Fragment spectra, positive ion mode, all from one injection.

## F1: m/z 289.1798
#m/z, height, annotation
81.071, 0.127, C6H9+
93.070, 0.129, C7H9+ (loss of C11H16O3)
95.086, 0.158, C7H11+ (loss of C11H14O3)
105.070, 0.141, C8H9+ (loss of C10H16O3)
107.086, 0.198, C8H11+ (loss of C10H14O3)
109.102, 0.130, C8H13+ (loss of C10H12O3)
119.086, 0.172, C9H11+ (loss of C9H14O3)
121.101, 0.175, 
133.102, 0.194, 
145.101, 0.145, 
147.117, 0.145, C11H15+ (loss of C7H10O3)
151.076, 0.176, C9H11O2+ (loss of C9H14O)
159.117, 0.151, C12H15+ (loss of C6H10O3)
161.133, 0.149, C12H17+ (loss of C6H8O3)
171.117, 0.134, C13H15+ (loss of C5H10O3)
173.133, 0.160, C13H17+ (loss of C5H8O3)
189.091, 0.170, C12H13O2+ (loss of C6H12O)
211.148, 0.127, C16H19+ (loss of C2H6O3)
229.158, 0.211, C16H21O+ (loss of C2H4O2)
271.170, 0.303, C18H23O2+ (loss of H2O)
271.206, 0.123, 
289.180, 1.000, C18H25O3+ precursor
-> Ion formula C18H25O3+; adduct and structure open. Elutes at 10.1 min.

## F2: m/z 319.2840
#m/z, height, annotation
85.102, 0.172, C6H13+
89.060, 1.000, 
107.071, 0.036, C4H11O3+
133.086, 0.181, 
151.097, 0.256, C6H15O4+ (loss of C12H24)
-> Formula C18H38O4, ion [M+H]+. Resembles Triethylene Glycol Monododecyl Ether (CCCCCCCCCCCCOCCOCCOCCO) but not peak for peak; possibly an isomer. Chain, branch and double-bond positions are not determined. Elutes at 10.9 min.

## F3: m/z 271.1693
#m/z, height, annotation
81.071, 0.026, 
85.029, 0.093, C4H5O2+ (loss of C14H18)
95.086, 0.037, 
105.070, 0.036, 
109.065, 0.043, C7H9O+ (loss of C11H14O)
109.102, 0.030, 
119.086, 0.028, 
121.101, 0.033, 
125.060, 0.031, 
133.101, 1.000, 
145.101, 0.043, 
149.060, 0.031, 
151.076, 0.068, C9H11O2+ (loss of C9H12)
171.117, 0.034, 
173.133, 0.029, 
187.148, 0.049, C14H19+ (loss of C4H4O2)
191.107, 0.038, 
211.148, 0.037, 
213.127, 0.029, 
229.158, 0.027, 
253.159, 0.031, 
271.169, 0.298, C18H23O2+ precursor
-> Ion formula C18H23O2+; adduct and structure open. Elutes at 10.5 min.

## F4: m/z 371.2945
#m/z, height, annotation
81.071, 0.582, C6H9+
83.050, 0.216, C5H7O+
93.070, 0.377, C7H9+
95.086, 0.527, C7H11+
97.065, 0.202, C6H9O+
105.070, 0.372, C8H9+
107.086, 0.725, C8H11+
109.102, 1.000, C8H13+
119.086, 0.492, C9H11+
121.101, 0.453, 
125.096, 0.262, C8H13O+
133.101, 0.526, 
135.117, 0.254, C10H15+
145.101, 0.406, 
147.117, 0.317, C11H15+
149.096, 0.210, C10H13O+
157.101, 0.298, 
159.117, 0.426, C12H15+
161.132, 0.269, C12H17+
171.117, 0.253, C13H15+
173.133, 0.288, C13H17+ (loss of C12H22O2)
371.290, 0.297, 
-> Ion formula C25H39O2+; adduct and structure open. Elutes at 10.6 min.

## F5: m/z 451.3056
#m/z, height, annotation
81.071, 0.365, C6H9+
83.050, 0.271, C5H7O+
93.070, 0.386, C7H9+
95.086, 0.536, C7H11+
97.065, 0.300, C6H9O+
105.070, 0.326, C8H9+
107.086, 0.578, C8H11+
109.065, 0.345, C7H9O+
109.102, 0.515, C8H13+
119.086, 0.393, C9H11+
121.101, 0.365, 
123.081, 0.253, C8H11O+
131.086, 0.314, C10H11+
133.101, 0.398, 
135.080, 0.333, C9H11O+
143.070, 1.000, C7H11O3+
145.101, 0.386, 
149.096, 0.255, C10H13O+
157.101, 0.292, 
159.117, 0.361, C12H15+
161.096, 0.267, C11H13O+
173.132, 0.287, C13H17+
-> Ion formula C26H43O6+; adduct and structure open. Elutes at 10.3 min.

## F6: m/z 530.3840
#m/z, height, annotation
81.071, 0.342, C6H9+
84.045, 0.807, C4H6NO+
85.029, 0.340, C4H5O2+
93.070, 0.204, C7H9+
95.086, 0.354, C7H11+
102.055, 0.457, C4H8NO2+
105.070, 0.170, C8H9+
107.086, 0.221, C8H11+
109.102, 0.262, C8H13+
121.065, 0.171, C8H9O+
121.101, 0.163, 
135.117, 0.266, C10H15+
145.101, 0.625, 
147.117, 0.232, C11H15+
157.101, 0.300, 
159.117, 1.000, C12H15+
161.132, 0.172, C12H17+
171.117, 0.171, C13H15+
173.133, 0.324, C13H17+
201.127, 0.157, C14H17O+
369.315, 0.328, C26H41O+ (loss of C6H11NO4)
411.327, 0.408, C28H43O2+ (loss of C4H9NO3)
-> Ion formula C32H52NO5+; adduct and structure open. Elutes at 10.9 min.

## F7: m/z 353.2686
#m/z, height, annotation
81.071, 0.613, C6H9+
93.070, 0.542, C7H9+
95.086, 1.000, C7H11+
105.070, 0.472, C8H9+
107.086, 0.864, C8H11+
109.102, 0.808, C8H13+
119.086, 0.576, C9H11+
121.101, 0.716, 
123.117, 0.338, C9H15+
133.101, 0.638, 
135.117, 0.465, C10H15+
137.096, 0.312, 
137.133, 0.304, 
145.101, 0.491, 
147.117, 0.485, C11H15+
157.101, 0.331, 
159.117, 0.425, C12H15+ (loss of C9H22O4)
161.132, 0.454, C12H17+ (loss of C9H20O4)
171.117, 0.376, C13H15+ (loss of C8H22O4)
173.097, 0.372, 
173.133, 0.317, C13H17+ (loss of C8H20O4)
317.248, 0.456, C21H33O2+ (loss of 2 H2O)
-> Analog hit: Ciprostene | CCCCCC(O)C=CC1C(O)CC2(C)CC(=CCCCC(=O)O)CC12 | [M+H]+ | delta -12.0000 | -C. That gives C21H36O4 ([M+H]+). The scaffold is a hypothesis. Elutes at 10.7 min.

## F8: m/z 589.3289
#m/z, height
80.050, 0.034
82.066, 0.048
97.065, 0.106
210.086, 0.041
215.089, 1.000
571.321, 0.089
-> Unassigned. Elutes at 10.6 min.

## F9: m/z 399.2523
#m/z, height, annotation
83.086, 0.222, C6H11+
98.985, 0.180, H4O4P+
101.097, 0.245, C6H13O+ (*CCOCCCC)
125.000, 0.061, C2H6O4P+
143.011, 0.176, C2H8O5P+
199.073, 1.000, C6H16O5P+
225.089, 0.022, 
243.099, 0.032, 
299.162, 0.362, C12H28O6P+ (*OP(=O)(OCCOCCCC)OCCOCCCC)
399.251, 0.052, C18H40O7P+ precursor
-> C18H39O7P, seen as [M+H]+; assigned to Tri(butoxyethyl)phosphate, CCCCOCCOP(=O)(OCCOCCCC)OCCOCCCC. Class: Organic phosphoric acids and derivatives. Elutes at 10.4 min.
Possible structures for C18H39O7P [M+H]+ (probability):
Tri(butoxyethyl)phosphate, CCCCOCCOP(=O)(OCCOCCCC)OCCOCCCC: 90%
other: 10%

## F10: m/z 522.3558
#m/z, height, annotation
81.071, 0.032, 
86.097, 0.172, C5H12N+
93.071, 0.041, C7H9+
95.050, 0.029, 
95.086, 0.031, 
104.108, 0.784, C5H14NO+
105.070, 0.033, 
107.086, 0.045, C8H11+
109.065, 0.026, 
109.101, 0.036, 
119.086, 0.038, 
121.101, 0.033, 
125.000, 0.079, C2H6O4P+
131.086, 0.025, 
133.102, 0.045, 
135.117, 0.024, 
145.102, 0.025, 
147.117, 0.024, 
159.117, 0.028, 
184.074, 1.000, C5H15NO4P+
504.345, 0.089, C26H51NO6P+ (loss of H2O)
522.357, 0.188, C26H53NO7P+ precursor
-> [M+H]+ of LPC 18:1, C26H52NO7P (rule-based lipid annotation). Elutes at 10.4 min.

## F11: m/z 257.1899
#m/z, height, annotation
95.086, 0.216, C7H11+ (loss of C11H14O)
105.070, 0.149, C8H9+ (loss of C10H16O)
107.086, 0.123, C8H11+ (loss of C10H14O)
119.086, 0.131, C9H11+ (loss of C9H14O)
121.101, 0.123, 
123.081, 0.127, C8H11O+ (loss of C10H14)
131.086, 0.271, C10H11+ (loss of C8H14O)
133.101, 0.219, 
135.117, 0.201, C10H15+ (loss of C8H10O)
145.101, 0.223, 
149.096, 0.119, C10H13O+ (loss of C8H12)
157.101, 0.122, 
159.117, 0.142, C12H15+ (loss of C6H10O)
161.133, 0.129, C12H17+ (loss of C6H8O)
171.117, 0.129, C13H15+ (loss of C5H10O)
173.133, 0.543, C13H17+ (loss of C5H8O)
183.117, 0.114, C14H15+ (loss of C4H10O)
187.112, 0.134, C13H15O+ (loss of C5H10)
199.148, 0.152, C15H19+ (loss of C3H6O)
201.127, 0.182, C14H17O+ (loss of C4H8)
215.179, 0.118, C16H23+ (loss of C2H2O)
257.190, 1.000, C18H25O+ precursor
-> Ion formula C18H25O+; adduct and structure open. Elutes at 10.7 min.

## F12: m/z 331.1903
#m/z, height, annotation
81.071, 0.030, 
93.070, 0.033, 
107.086, 0.039, 
109.065, 0.034, 
119.086, 0.030, 
121.102, 0.075, 
145.101, 0.030, 
149.060, 0.344, C9H9O2+ (loss of C11H18O2)
149.096, 0.053, C10H13O+ (loss of C10H14O3)
151.076, 0.037, 
159.117, 0.033, 
171.117, 0.030, 
173.096, 0.041, C12H13O+ (loss of C8H14O3)
177.091, 0.076, C11H13O2+ (loss of C9H14O2)
189.128, 0.030, 
191.107, 0.133, C12H15O2+ (loss of C8H12O2)
205.122, 0.050, C13H17O2+ (loss of C7H10O2)
213.127, 0.031, 
215.107, 0.031, 
229.159, 0.040, C16H21O+ (loss of C4H6O3)
271.169, 1.000, C18H23O2+ (loss of C2H4O2)
331.190, 0.081, C20H27O4+ precursor
-> C20H27O4+; most likely C20H26O4 as [M+H]+. No structure assigned. Elutes at 10.4 min.

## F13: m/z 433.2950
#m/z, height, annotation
79.055, 0.049, C6H7+
81.070, 0.087, C6H9+
83.050, 0.216, C5H7O+
93.070, 0.069, C7H9+
95.086, 0.096, C7H11+
97.065, 0.125, C6H9O+
105.070, 0.053, C8H9+
107.086, 0.070, C8H11+
109.102, 0.058, C8H13+
119.086, 0.074, C9H11+
121.101, 0.070, 
125.060, 0.184, C7H9O2+
133.101, 0.068, 
135.117, 0.093, C10H15+
143.070, 1.000, C7H11O3+
145.101, 0.046, 
159.117, 0.051, C12H15+
161.133, 0.042, C12H17+
173.132, 0.038, 
175.148, 0.085, C13H19+
199.148, 0.042, C15H19+
433.294, 0.051, C26H41O5+ precursor
-> Ion formula C26H41O5+; adduct and structure open. Elutes at 10.8 min.

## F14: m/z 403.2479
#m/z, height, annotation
79.055, 0.112, C6H7+
91.055, 0.114, C7H7+
93.070, 0.113, C7H9+
95.086, 0.688, C7H11+
105.070, 0.249, C8H9+
107.086, 0.186, C8H11+
109.102, 0.192, C8H13+
119.086, 0.196, C9H11+
123.081, 0.111, C8H11O+
125.060, 0.091, C7H9O2+
131.086, 0.156, C10H11+
133.101, 1.000, 
137.096, 0.273, C9H13O+
149.096, 0.169, C10H13O+
151.075, 0.205, C9H11O2+
161.132, 0.488, C12H17+
169.086, 0.390, C9H13O3+
177.091, 0.171, C11H13O2+
195.102, 0.197, C11H15O3+
213.112, 0.129, 
385.237, 0.151, C24H33O4+ (loss of H2O)
403.248, 0.140, C24H35O5+ precursor
-> Ion formula C24H35O5+; adduct and structure open. Elutes at 10.5 min.

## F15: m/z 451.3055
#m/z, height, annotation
79.055, 0.075, C6H7+
81.071, 0.152, C6H9+
83.050, 0.237, C5H7O+
93.070, 0.127, C7H9+
95.086, 0.160, C7H11+
97.065, 0.186, C6H9O+
105.070, 0.069, C8H9+
107.086, 0.125, C8H11+
109.101, 0.116, C8H13+
119.086, 0.113, C9H11+
121.101, 0.121, 
125.060, 0.251, C7H9O2+
133.101, 0.107, 
135.081, 0.065, C9H11O+
135.117, 0.097, C10H15+
137.096, 0.139, C9H13O+
143.070, 1.000, C7H11O3+
145.101, 0.083, 
147.117, 0.077, C11H15+
159.117, 0.074, C12H15+
291.232, 0.104, C19H31O2+ (loss of C7H12O4)
433.295, 0.109, C26H41O5+ (loss of H2O)
-> Ion formula C26H43O6+; adduct and structure open. Elutes at 10.1 min.

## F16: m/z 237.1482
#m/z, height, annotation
81.070, 0.199, C6H9+ (loss of C8H12O3)
93.070, 0.168, C7H9+ (loss of C7H12O3)
95.086, 0.297, C7H11+ (loss of C7H10O3)
105.070, 0.132, C8H9+ (loss of C6H12O3)
107.086, 0.260, C8H11+ (loss of C6H10O3)
109.102, 0.143, C8H13+ (loss of C6H8O3)
121.101, 0.280, 
123.081, 0.117, C8H11O+ (loss of C6H10O2)
131.086, 0.162, C10H11+ (loss of C4H10O3)
135.117, 0.123, C10H15+ (loss of C4H6O3)
145.101, 0.215, 
149.133, 0.163, C11H17+ (loss of C3H4O3)
159.117, 0.130, C12H15+ (loss of C2H6O3)
161.132, 0.112, C12H17+ (loss of C2H4O3)
163.112, 0.121, C11H15O+ (loss of C3H6O2)
177.127, 0.133, C12H17O+ (loss of C2H4O2)
187.148, 0.288, 
191.180, 0.110, 
205.159, 0.177, 
219.138, 1.000, C14H19O2+ (loss of H2O)
219.172, 0.160, 
237.149, 0.399, C14H21O3+ precursor
-> C14H21O3+; most likely C14H20O3 as [M+H]+. No structure assigned. Elutes at 10.3 min.

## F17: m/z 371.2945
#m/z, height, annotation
81.071, 0.462, C6H9+
93.070, 0.426, C7H9+
95.049, 0.172, C6H7O+
95.086, 0.435, C7H11+
97.065, 0.171, C6H9O+
105.070, 0.350, C8H9+
107.086, 0.460, C8H11+
109.102, 1.000, C8H13+
119.086, 0.455, C9H11+
121.065, 0.224, C8H9O+
121.102, 0.364, 
123.117, 0.177, C9H15+
131.086, 0.204, C10H11+
133.101, 0.343, 
135.117, 0.241, C10H15+
145.101, 0.335, 
147.117, 0.293, C11H15+
157.101, 0.208, 
159.117, 0.356, C12H15+
161.132, 0.191, C12H17+
173.132, 0.237, C13H17+ (loss of C12H22O2)
255.115, 0.178, 
-> Ion formula C25H39O2+; adduct and structure open. Elutes at 10.7 min.

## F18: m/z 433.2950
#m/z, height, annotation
79.055, 0.078, C6H7+
81.071, 0.154, C6H9+
83.050, 0.304, C5H7O+
93.070, 0.135, C7H9+
95.086, 0.189, C7H11+
97.065, 0.161, C6H9O+
105.070, 0.128, C8H9+
107.086, 0.171, C8H11+
109.101, 0.133, C8H13+
119.086, 0.158, C9H11+
121.102, 0.140, 
125.060, 0.221, C7H9O2+
133.101, 0.154, 
135.081, 0.089, C9H11O+
135.117, 0.137, C10H15+
143.070, 1.000, C7H11O3+
145.101, 0.101, 
147.117, 0.087, C11H15+
157.101, 0.082, 
159.117, 0.103, C12H15+
161.133, 0.095, C12H17+
175.148, 0.089, C13H19+
-> Ion formula C26H41O5+; adduct and structure open. Elutes at 10.4 min.

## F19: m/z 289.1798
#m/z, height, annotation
81.071, 0.126, C6H9+
93.070, 0.146, C7H9+ (loss of C11H16O3)
95.086, 0.149, C7H11+ (loss of C11H14O3)
105.070, 0.130, C8H9+ (loss of C10H16O3)
107.086, 0.166, C8H11+ (loss of C10H14O3)
109.102, 0.171, C8H13+ (loss of C10H12O3)
119.086, 0.154, C9H11+ (loss of C9H14O3)
121.102, 0.117, 
133.101, 0.161, 
135.081, 0.089, C9H11O+ (loss of C9H14O2)
145.101, 0.139, 
147.117, 0.117, C11H15+ (loss of C7H10O3)
149.096, 0.094, C10H13O+ (loss of C8H12O2)
159.117, 0.163, C12H15+ (loss of C6H10O3)
161.133, 0.349, C12H17+ (loss of C6H8O3)
173.133, 0.103, C13H17+ (loss of C5H8O3)
191.143, 0.094, C13H19O+ (loss of C5H6O2)
229.159, 0.184, C16H21O+ (loss of C2H4O2)
247.169, 0.109, C16H23O2+ (loss of C2H2O)
271.170, 0.136, C18H23O2+ (loss of H2O)
271.206, 0.168, 
289.180, 1.000, C18H25O3+ precursor
-> Ion formula C18H25O3+; adduct and structure open. Elutes at 10.6 min.

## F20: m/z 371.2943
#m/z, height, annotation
79.055, 0.185, C6H7+
81.071, 0.385, C6H9+
83.050, 0.142, C5H7O+
93.070, 0.321, C7H9+
95.086, 0.332, C7H11+
105.070, 0.235, C8H9+
107.086, 0.450, C8H11+
109.102, 1.000, C8H13+
119.086, 0.466, C9H11+
121.101, 0.289, 
133.101, 0.246, 
135.117, 0.187, C10H15+
137.096, 0.140, C9H13O+
145.101, 0.246, 
147.117, 0.212, C11H15+
157.101, 0.143, 
159.117, 0.240, C12H15+
161.132, 0.174, C12H17+
171.117, 0.154, C13H15+
173.133, 0.183, C13H17+ (loss of C12H22O2)
201.164, 0.146, C15H21+ (loss of C10H18O2)
371.296, 0.174, C25H39O2+ precursor
-> Ion formula C25H39O2+; adduct and structure open. Elutes at 11.0 min.

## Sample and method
Source given for the study: environmental samples
MS platform: Q Exactive
Preparation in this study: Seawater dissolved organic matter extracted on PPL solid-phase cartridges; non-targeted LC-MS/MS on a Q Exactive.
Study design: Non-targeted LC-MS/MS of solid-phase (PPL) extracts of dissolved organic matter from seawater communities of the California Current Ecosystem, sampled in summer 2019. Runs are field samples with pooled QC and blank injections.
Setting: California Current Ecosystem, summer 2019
Extract: PPL solid-phase extraction
Material: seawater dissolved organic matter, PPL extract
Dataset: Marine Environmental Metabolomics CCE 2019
